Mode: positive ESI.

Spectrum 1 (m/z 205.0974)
56.0472:3 84.0805:5 86.0961:4 94.0526:13 118.0651:8[C8H8N+ loss of C3H5NO2] 120.0807:43 121.0839:5 127.0586:4 132.0804:6[C9H10N+ loss of C2H3NO2] 139.0584:11 143.0375:4 144.0810:11[C10H10N+ loss of CH3NO2] 146.0601:62[C9H8NO+ loss of C2H5NO] 159.0921:7[C10H11N2+ loss of CH2O2] 170.0609:5[C11H8NO+ loss of H2O + NH3] 177.1025:4 188.0706:100[C11H10NO2+ loss of NH3] 205.0970:7[C11H13N2O2+ precursor]
Annotation: Level 3: C11H12N2O2 | [M+H]+ | Tryptophan or isomer | [nH]1cc(CC(N)C(=O)O)c2ccccc12 Alternative with the same formula: O=C(O)CNCc1c[nH]c2ccccc12. tR 48 s.

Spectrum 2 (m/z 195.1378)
57.0702:3 67.0547:3 69.0703:4 71.9405:4 79.0545:3 81.0700:35[C6H9+] 84.9598:6 93.0700:21[C7H9+] 95.0490:4 95.0856:18[C7H11+] 97.0644:3 101.0600:5[C5H9O2+ loss of C7H10] 107.0856:19[C8H11+ loss of C4H8O2] 109.1014:3 112.9668:16 117.0698:3 121.0649:5[C8H9O+ loss of C4H10O] 121.1011:7[C9H13+ loss of C3H6O2] 130.8631:2 130.9675:3 130.9776:8 133.1014:13[C10H13+ loss of C2H6O2] 135.0804:3 135.1168:100[C10H15+ loss of C2H4O2] 136.0387:4 136.0476:7 139.1117:3 148.9775:5 149.1329:13[C11H17+ loss of CH2O2] 153.0910:2 154.0500:9 159.1168:12[C12H15+ loss of 2 H2O] 167.0708:4 177.1275:37[C12H17O+ loss of H2O] 185.1941:2 195.1383:27[C12H19O2+ precursor]
Annotation: Composition C12H19O2+; not identified further. Likely class: Lactones. (p = 1.00). tR 338 s.

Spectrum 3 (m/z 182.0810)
84.0808:1 87.0441:2 91.0542:6[C7H7+ loss of C2H5NO3] 95.0491:3[C6H7O+ loss of C3H5NO2] 96.0443:3 119.0491:21[C8H7O+ loss of CH5NO2] 121.0646:1[C8H9O+ loss of CH3NO2] 123.0440:35[C7H7O2+ loss of C2H5NO] 136.0757:100[C8H10NO+ loss of CH2O2] 147.0440:20[C9H7O2+ loss of H2O + NH3] 154.0498:1 154.0724:3 158.9720:1 164.0702:2 165.0547:46[C9H9O3+ loss of NH3] 176.9824:1 182.0806:14[C9H12NO3+ precursor]
Annotation: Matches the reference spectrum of Tyrosine. Formula C9H11NO3, ion [M+H]+, structure NC(Cc1ccc(O)cc1)C(=O)O. Class: Organic acids and derivatives > Carboxylic acids and derivatives. tR 22 s.

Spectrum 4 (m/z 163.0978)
54.0344:47[C3H4N+] 81.0449:43[C4H5N2+ loss of C4H6N2] 93.8843:6 122.0712:80[C6H8N3+ loss of C2H3N] 136.0870:37[C7H10N3+ loss of HCN] 140.0816:13 163.0979:100[C8H11N4+ precursor]
Annotation: Composition C8H11N4+; not identified further. (p = 1.00). tR 456 s.

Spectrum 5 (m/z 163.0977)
54.0343:54[C3H4N+] 68.9360:3 72.0931:3 81.0449:38[C4H5N2+ loss of C4H6N2] 95.0604:8[C5H7N2+ loss of C3H4N2] 97.0761:11[C5H9N2+ loss of C3H2N2] 98.0714:10[C4H8N3+ loss of C4H3N] 121.0763:6[C7H9N2+ loss of CH2N2] 122.0714:74[C6H8N3+ loss of C2H3N] 131.1102:4 136.0870:40[C7H10N3+ loss of HCN] 140.0819:14 163.0979:100[C8H11N4+ precursor]
Annotation: Composition C8H11N4+; not identified further. (p = 1.00). tR 503 s.

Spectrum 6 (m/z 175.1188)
60.0560:74 70.0654:100[C4H8N+] 71.0494:1 72.0810:6[C4H10N+] 84.0809:9 84.9597:2 86.0965:4 98.0601:1 98.9753:1 104.0656:7 112.0756:6 112.0869:10[C5H10N3+ loss of CH5NO2] 114.1025:2[C5H12N3+ loss of CH3NO2] 115.0865:13[C5H11N2O+ loss of CH4N2O] 116.0705:73[C5H10NO2+ from *CCCC(N)C(=O)O] 116.9859:1 130.0863:8 130.0974:24[C5H12N3O+ loss of CH3NO] 130.1226:1 139.0866:1 157.0968:1 157.1085:5[C6H13N4O+ loss of H2O] 158.0809:5 158.0924:23[C6H12N3O2+ loss of NH3] 175.1190:97[C6H15N4O2+ precursor]
Annotation: [M+H]+, C6H14N4O2, N=C(N)NCCCC(N)C(=O)O, Arginine [level 2]. tR 15 s.

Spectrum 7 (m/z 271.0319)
65.0389:1 68.0498:4 92.0495:13[C6H6N+ from *c1ccc(N)cc1] 108.0443:31[C6H6NO+] 110.0600:3[C6H8NO+] 116.0276:4[C3H6N3S+] 156.0113:100[C6H6NO2S+ from *S(=O)(=O)c1ccc(N)cc1] 271.0318:12[C9H11N4O2S2+ precursor]
Annotation: C9H10N4O2S2, seen as [M+H]+. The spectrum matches sulfamethizole, Cc1nnc(NS(=O)(=O)c2ccc(N)cc2)s1 (MSI level 2). Isomers are not excluded. tR 143 s.

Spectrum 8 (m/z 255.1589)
57.0704:8[C4H9+] 59.0495:1 83.0855:1 95.0855:3 107.0857:2 109.0646:1 109.1012:14[C8H13+] 111.0806:2 123.0805:1 123.1169:2 125.0959:4 130.0653:2 133.1012:1 135.0806:4 135.1168:2 137.0962:6[C9H13O+] 139.0754:11[C8H11O2+] 149.1326:9[C11H17+] 151.1119:2 151.1483:10[C11H19+] 153.0911:3 167.1431:8[C11H19O+ loss of C3H4O3] 173.1325:1 175.1476:3 191.1431:4 193.1584:5[C13H21O+ loss of CH2O3] 195.1379:100[C12H19O2+ loss of C2H4O2] 199.0970:2 237.1484:2 255.1590:10[C14H23O4+ precursor]
Annotation: Composition C14H23O4+; not identified further. (p = 0.99). tR 251 s.

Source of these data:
Species: Homo sapiens
MS platform: Q Exactive
Sample metadata: clinical group: rheumatoid arthritis; treatment: Rox diet; material: feces; time: 14 days before diet
Project: Pilot Data - Human Rheumatoid arthritis
